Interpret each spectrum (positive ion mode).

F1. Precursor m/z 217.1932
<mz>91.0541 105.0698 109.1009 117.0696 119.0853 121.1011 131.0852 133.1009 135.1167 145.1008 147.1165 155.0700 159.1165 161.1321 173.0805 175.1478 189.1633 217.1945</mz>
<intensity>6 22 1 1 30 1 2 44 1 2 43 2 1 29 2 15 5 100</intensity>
<ion>"C7H7+" "C8H9+" "" "" "C9H11+ (C7H14 lost)" "" "C10H11+ (C6H14 lost)" "C10H13+ (C6H12 lost)" "" "C11H13+ (C5H12 lost)" "C11H15+ (C5H10 lost)" "" "" "C12H17+ (C4H8 lost)" "" "C13H19+ (C3H6 lost)" "C14H21+ (C2H4 lost)" "precursor"</ion>
Composition C16H25+; not identified further. Retention time: 1262 s.

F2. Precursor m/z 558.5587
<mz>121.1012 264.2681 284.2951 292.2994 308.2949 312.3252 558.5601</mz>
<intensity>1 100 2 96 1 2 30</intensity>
<ion>"" "C18H34N+" "" "C20H38N+" "" "" "precursor"</ion>
Composition C38H72NO+; not identified further. Retention time: 3692 s.

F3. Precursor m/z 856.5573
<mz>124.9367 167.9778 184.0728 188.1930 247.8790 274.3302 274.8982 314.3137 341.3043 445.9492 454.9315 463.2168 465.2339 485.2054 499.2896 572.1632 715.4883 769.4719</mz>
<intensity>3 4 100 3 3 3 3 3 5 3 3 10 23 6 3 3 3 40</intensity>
No confident match or formula. Retention time: 1973 s.

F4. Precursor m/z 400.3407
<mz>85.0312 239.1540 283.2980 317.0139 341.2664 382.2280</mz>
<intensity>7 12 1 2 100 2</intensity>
<ion>"" "" "" "" "C20H37O4+ (C3H9N lost)" ""</ion>
Composition C23H46NO4+; not identified further. Retention time: 1016 s.

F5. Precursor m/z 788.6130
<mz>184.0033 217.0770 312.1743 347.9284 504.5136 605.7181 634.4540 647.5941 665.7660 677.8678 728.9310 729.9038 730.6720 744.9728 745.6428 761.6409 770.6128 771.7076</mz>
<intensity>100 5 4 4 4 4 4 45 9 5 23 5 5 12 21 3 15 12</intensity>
<ion>"" "" "" "" "" "" "" "C42H79O4+" "" "" "" "" "" "" "" "" "" ""</ion>
PE 39:1, C44H86NO8P, [M+H]+; phosphatidylethanolamine by its class-specific fragments. Retention time: 5082 s.

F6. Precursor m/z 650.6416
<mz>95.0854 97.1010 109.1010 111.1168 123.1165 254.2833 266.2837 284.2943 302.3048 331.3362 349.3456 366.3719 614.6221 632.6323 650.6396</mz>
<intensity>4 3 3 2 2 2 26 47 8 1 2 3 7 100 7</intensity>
<ion>"C7H11+" "" "" "" "" "" "C18H36N+" "C18H38NO+" "C18H40NO2+" "" "" "" "C42H80NO+ (2 H2O lost)" "C42H82NO2+ (H2O lost)" "precursor"</ion>
Composition C42H84NO3+; not identified further. Class: Sphingolipids. Retention time: 3713 s.

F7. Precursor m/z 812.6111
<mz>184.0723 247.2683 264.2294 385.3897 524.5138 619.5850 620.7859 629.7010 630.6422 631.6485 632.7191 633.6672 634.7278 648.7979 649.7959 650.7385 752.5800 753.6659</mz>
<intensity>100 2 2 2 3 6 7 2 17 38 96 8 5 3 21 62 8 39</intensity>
<ion>"C5H15NO4P+" "" "" "" "" "" "" "" "" "" "" "" "" "" "" "" "" ""</ion>
[M+H]+ of PC 38:3, C46H86NO8P (rule-based lipid annotation). Sum composition; the individual chains are not resolved. Retention time: 3433 s.

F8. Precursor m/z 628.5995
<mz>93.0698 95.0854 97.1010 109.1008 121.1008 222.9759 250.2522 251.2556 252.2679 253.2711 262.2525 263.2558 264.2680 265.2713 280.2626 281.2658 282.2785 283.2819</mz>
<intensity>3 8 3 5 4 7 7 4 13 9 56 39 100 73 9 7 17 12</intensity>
<ion>"" "C7H11+" "" "C8H13+" "C9H13+" "" "C17H32N+" "" "C17H34N+" "" "C18H32N+" "" "C18H34N+" "" "C18H34NO+" "" "C18H36NO+" ""</ion>
Fragments are those of a ceramide. Mass fits Cer 42:3;O2, C42H79NO3, as [M+H-H2O]+. Only the total of carbons and double bonds is known. Retention time: 3729 s.

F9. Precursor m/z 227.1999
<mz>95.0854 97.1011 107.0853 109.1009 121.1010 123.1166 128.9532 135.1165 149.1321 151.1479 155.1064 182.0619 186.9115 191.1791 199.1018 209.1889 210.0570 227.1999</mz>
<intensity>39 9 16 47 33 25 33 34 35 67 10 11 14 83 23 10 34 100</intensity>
<ion>"C7H11+" "C7H13+" "C8H11+" "C8H13+" "C9H13+" "C9H15+" "" "" "C11H17+ (C3H10O2 lost)" "C11H19+ (C3H8O2 lost)" "C9H15O2+ (C5H12 lost)" "" "" "C14H23+ (2 H2O lost)" "" "C14H25O+ (H2O lost)" "" "precursor"</ion>
Ion C14H27O2+, likely [M+H]+ of C14H26O2; structure open. Retention time: 516 s.

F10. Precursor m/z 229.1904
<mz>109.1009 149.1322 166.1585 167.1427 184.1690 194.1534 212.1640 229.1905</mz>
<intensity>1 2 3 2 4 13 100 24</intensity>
<ion>"" "" "" "" "C11H22NO+ (CH3NO lost)" "C12H20NO+ (H2O + NH3 lost)" "C12H22NO2+ (NH3 lost)" "precursor"</ion>
Composition C12H25N2O2+; not identified further. Retention time: 245 s.
Possible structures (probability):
Dodecanediamide, NC(=O)CCCCCCCCCCC(N)=O as [M+H]+ 44%
2,9-dimethyldecanediamide, CC(CCCCCCC(C)C(N)=O)C(N)=O as [M+H]+ 6%
azacyclotridecane-2,13-dione, O=C1CCCCCCCCCCC(=O)N1 as [M+NH4]+ 4%
other 46%

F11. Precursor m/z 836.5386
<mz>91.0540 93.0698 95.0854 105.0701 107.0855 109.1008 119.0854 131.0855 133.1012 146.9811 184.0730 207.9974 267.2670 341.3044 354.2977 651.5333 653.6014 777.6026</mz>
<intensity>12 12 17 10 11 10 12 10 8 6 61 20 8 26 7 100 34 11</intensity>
<ion>"C7H7+" "C7H9+" "C7H11+" "C8H9+" "C8H11+" "C8H13+" "C9H11+" "C10H11+" "C10H13+" "" "C5H15NO4P+" "" "C18H35O+" "C21H41O3+" "" "" "" ""</ion>
Ion C46H79NO10P+, likely [M+H]+ of C46H78NO10P; structure open. Retention time: 3637 s.

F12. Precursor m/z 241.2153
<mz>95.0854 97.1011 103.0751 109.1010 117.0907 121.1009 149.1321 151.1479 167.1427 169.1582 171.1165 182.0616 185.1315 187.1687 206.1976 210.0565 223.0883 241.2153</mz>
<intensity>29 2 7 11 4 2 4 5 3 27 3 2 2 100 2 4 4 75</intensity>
<ion>"C7H11+" "" "C5H11O2+" "C8H13+" "" "" "" "C11H19+ (C4H10O2 lost)" "" "C11H21O+ (C4H8O lost)" "" "" "" "C11H23O2+ (C4H6 lost)" "" "" "" "precursor"</ion>
Composition C15H29O2+; not identified further. Retention time: 1070 s.

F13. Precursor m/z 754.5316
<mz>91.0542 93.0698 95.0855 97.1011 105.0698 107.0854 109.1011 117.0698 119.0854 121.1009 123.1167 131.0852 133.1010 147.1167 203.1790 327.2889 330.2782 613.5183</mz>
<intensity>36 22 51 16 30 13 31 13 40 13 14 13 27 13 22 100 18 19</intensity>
<ion>"C7H7+" "C7H9+" "C7H11+" "C7H13+" "C8H9+" "C8H11+" "C8H13+" "C9H9+" "C9H11+" "C9H13+" "C9H15+" "C10H11+" "C10H13+" "C11H15+" "C15H23+" "C20H39O3+" "C22H36NO+" "C40H69O4+"</ion>
Ion C42H77NO8P+, likely [M+H]+ of C42H76NO8P; structure open. Class: Glycerophospholipids. Retention time: 3283 s.

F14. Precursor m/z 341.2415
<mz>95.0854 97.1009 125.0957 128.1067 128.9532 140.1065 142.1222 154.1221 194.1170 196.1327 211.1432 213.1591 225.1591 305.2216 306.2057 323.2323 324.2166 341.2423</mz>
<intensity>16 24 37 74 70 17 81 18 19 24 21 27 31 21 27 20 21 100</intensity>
<ion>"C7H11+" "C7H13+" "C8H13O+" "C7H14NO+" "" "C8H14NO+" "C8H16NO+" "C9H16NO+" "C11H16NO2+" "C11H18NO2+" "C11H19N2O2+" "C11H21N2O2+" "C12H21N2O2+" "C18H29N2O2+ (2 H2O lost)" "C18H28NO3+ (H2O + NH3 lost)" "C18H31N2O3+ (H2O lost)" "C18H30NO4+ (NH3 lost)" "precursor"</ion>
Composition C18H33N2O4+; not identified further. Retention time: 318 s.

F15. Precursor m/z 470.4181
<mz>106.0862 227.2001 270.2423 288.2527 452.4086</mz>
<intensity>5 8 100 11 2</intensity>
<ion>"C4H12NO2+" "C14H27O2+" "C16H32NO2+" "C16H34NO3+" ""</ion>
Composition C28H56NO4+; not identified further. Retention time: 2215 s.

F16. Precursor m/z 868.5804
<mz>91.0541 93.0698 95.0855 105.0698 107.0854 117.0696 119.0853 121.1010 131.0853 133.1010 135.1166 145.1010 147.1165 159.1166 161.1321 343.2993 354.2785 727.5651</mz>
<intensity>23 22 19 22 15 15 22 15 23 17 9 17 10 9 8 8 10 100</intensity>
<ion>"C7H7+" "C7H9+" "C7H11+" "C8H9+" "C8H11+" "C9H9+" "C9H11+" "C9H13+" "C10H11+" "C10H13+" "C10H15+" "C11H13+" "C11H15+" "C12H15+" "C12H17+" "C24H39O+" "C24H36NO+" "C49H75O4+"</ion>
Lipid: PE 46:10 (C51H82NO8P, [M+H]+). Sum composition; the individual chains are not resolved. Retention time: 3304 s.

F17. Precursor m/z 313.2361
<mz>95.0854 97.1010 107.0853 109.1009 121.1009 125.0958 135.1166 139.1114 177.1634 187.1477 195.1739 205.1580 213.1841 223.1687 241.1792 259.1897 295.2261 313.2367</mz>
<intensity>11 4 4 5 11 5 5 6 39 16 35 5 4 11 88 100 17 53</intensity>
<ion>"C7H11+" "C7H13+" "C8H11+" "C8H13+" "C9H13+" "C8H13O+" "C10H15+" "C9H15O+" "C13H21+" "" "C13H23O+" "" "C13H25O2+" "C14H23O2+ (C4H10O2 lost)" "C14H25O3+ (C4H8O lost)" "C14H27O4+ (C4H6 lost)" "C18H31O3+ (H2O lost)" "precursor"</ion>
Best ion formula, uncertain: C18H33O4+. Retention time: 1215 s.
Possible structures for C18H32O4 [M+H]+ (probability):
1,6-dioxacycloicosane-7,20-dione, O=C1CCCCCCCCCCCCC(=O)OCCCCO1 38%
other 62%

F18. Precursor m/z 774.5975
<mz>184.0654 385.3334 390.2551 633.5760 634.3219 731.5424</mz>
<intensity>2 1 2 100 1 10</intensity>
Fragments are those of a phosphatidylethanolamine. Mass fits PE 38:1, C43H84NO8P, as [M+H]+. Sum composition; the individual chains are not resolved. Retention time: 3643 s.

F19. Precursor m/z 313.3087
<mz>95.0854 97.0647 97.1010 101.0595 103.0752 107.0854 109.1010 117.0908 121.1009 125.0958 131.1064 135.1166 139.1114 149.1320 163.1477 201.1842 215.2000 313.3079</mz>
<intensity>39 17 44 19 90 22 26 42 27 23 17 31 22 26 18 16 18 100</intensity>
<ion>"C7H11+" "C6H9O+" "C7H13+" "C5H9O2+" "C5H11O2+" "C8H11+" "C8H13+" "C6H13O2+" "C9H13+" "C8H13O+" "C7H15O2+" "C10H15+" "C9H15O+" "C11H17+" "C12H19+" "C12H25O2+" "C13H27O2+ (C7H14 lost)" "precursor"</ion>
Composition C20H41O2+; not identified further. Retention time: 2908 s.

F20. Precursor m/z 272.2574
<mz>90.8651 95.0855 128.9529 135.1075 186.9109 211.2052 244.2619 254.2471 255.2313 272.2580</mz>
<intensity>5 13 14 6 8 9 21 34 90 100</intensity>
<ion>"" "C7H11+" "" "" "" "C14H27O+ (C2H7NO lost)" "C15H34NO+ (CO lost)" "C16H32NO+ (H2O lost)" "C16H31O2+ (NH3 lost)" "precursor"</ion>
Ion C16H34NO2+, likely [M+H]+ of C16H33NO2; structure open. Retention time: 1050 s.
Possible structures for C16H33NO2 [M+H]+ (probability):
Myristoyl Ethanolamide, CCCCCCCCCCCCCC(=O)NCCO 17%
other 83%

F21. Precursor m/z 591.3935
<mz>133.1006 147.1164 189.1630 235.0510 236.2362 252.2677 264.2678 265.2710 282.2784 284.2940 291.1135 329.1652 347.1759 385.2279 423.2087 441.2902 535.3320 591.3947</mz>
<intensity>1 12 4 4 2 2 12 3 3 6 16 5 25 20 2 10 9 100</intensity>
<ion>"C10H13+" "C11H15+" "C14H21+" "C12H12O3P+" "" "" "" "" "" "" "C16H20O3P+" "" "C20H28O3P+" "" "C26H32O3P+" "" "C34H48O3P+ (C4H8 lost)" "precursor"</ion>
Ion C38H56O3P+, likely [M+H]+ of C38H55O3P; structure open. Retention time: 3780 s.
Possible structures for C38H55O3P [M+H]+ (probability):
(4-tert-butylphenyl) bis(2,4-ditert-butylphenyl) phosphite, CC(C)(C)c1ccc(OP(Oc2ccc(C(C)(C)C)cc2C(C)(C)C)Oc2ccc(C(C)(C)C)cc2C(C)(C)C)cc1 21%
other 79%

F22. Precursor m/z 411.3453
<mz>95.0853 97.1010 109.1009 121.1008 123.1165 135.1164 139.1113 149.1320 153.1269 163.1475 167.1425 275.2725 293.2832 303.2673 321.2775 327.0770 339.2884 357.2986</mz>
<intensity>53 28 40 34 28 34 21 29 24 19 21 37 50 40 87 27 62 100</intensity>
<ion>"C7H11+" "C7H13+" "C8H13+" "C9H13+" "C9H15+" "C10H15+" "C9H15O+" "C11H17+" "C10H17O+" "C12H19+" "C11H19O+" "C20H35+" "C20H37O+" "" "C21H37O2+ (C4H10O2 lost)" "" "C21H39O3+ (C4H8O lost)" "C21H41O4+ (C4H6 lost)"</ion>
Best ion formula, uncertain: C25H47O4+. Retention time: 2572 s.

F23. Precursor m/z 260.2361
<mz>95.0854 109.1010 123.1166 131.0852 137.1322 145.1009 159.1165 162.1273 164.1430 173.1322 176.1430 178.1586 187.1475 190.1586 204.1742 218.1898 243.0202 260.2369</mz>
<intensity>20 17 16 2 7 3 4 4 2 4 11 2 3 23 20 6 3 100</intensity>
<ion>"C7H11+" "C8H13+" "C9H15+" "C10H11+" "C10H17+" "C11H13+" "C12H15+" "C11H16N+ (C7H14 lost)" "C11H18N+ (C7H12 lost)" "C13H17+ (C5H13N lost)" "C12H18N+ (C6H12 lost)" "C12H20N+ (C6H10 lost)" "C14H19+ (C4H11N lost)" "C13H20N+ (C5H10 lost)" "C14H22N+ (C4H8 lost)" "C15H24N+ (C3H6 lost)" "" "precursor"</ion>
Composition C18H30N+; not identified further. Retention time: 890 s.

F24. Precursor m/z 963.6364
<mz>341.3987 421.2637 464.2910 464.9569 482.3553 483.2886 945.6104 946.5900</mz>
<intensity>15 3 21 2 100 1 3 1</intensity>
Composition C46H97N2O14P2+; not identified further. Retention time: 1420 s.

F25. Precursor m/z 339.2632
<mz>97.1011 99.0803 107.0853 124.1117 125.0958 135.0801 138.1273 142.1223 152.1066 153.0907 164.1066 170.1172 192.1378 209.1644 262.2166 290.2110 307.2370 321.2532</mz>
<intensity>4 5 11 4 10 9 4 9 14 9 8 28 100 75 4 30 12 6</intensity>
<ion>"" "C6H11O+" "C8H11+" "C8H14N+" "C8H13O+" "C9H11O+" "C9H16N+" "C8H16NO+" "C9H14NO+" "C9H13O2+" "C10H14NO+" "C9H16NO2+" "C12H18NO+" "C12H21N2O+" "" "C18H28NO2+ (CH7NO lost)" "C18H31N2O2+ (CH4O lost)" "C19H33N2O2+ (H2O lost)"</ion>
Ion C19H35N2O3+, likely [M+H]+ of C19H34N2O3; structure open. Retention time: 449 s.

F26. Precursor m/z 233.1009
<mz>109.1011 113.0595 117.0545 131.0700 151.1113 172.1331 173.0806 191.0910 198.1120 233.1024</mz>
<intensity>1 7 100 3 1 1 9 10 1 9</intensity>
<ion>"" "C6H9O2+" "C5H9O3+" "" "" "" "C8H13O4+ (C2H4O2 lost)" "C8H15O5+ (C2H2O lost)" "" "precursor"</ion>
Composition C10H17O6+; not identified further. Retention time: 198 s.

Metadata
Organism: Mus musculus
Mass spectrometer: LTQ Orbitrap Velos
Preparation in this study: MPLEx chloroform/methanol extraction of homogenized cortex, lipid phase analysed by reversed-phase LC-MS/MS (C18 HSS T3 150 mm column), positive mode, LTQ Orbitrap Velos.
Extract: MPLEx chloroform/methanol, lipid phase
Treatment: mock (PBS)
Strain: C57BL/6J
Method: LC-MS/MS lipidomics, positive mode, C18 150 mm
Time: 1 days
Material: brain cortex
Title: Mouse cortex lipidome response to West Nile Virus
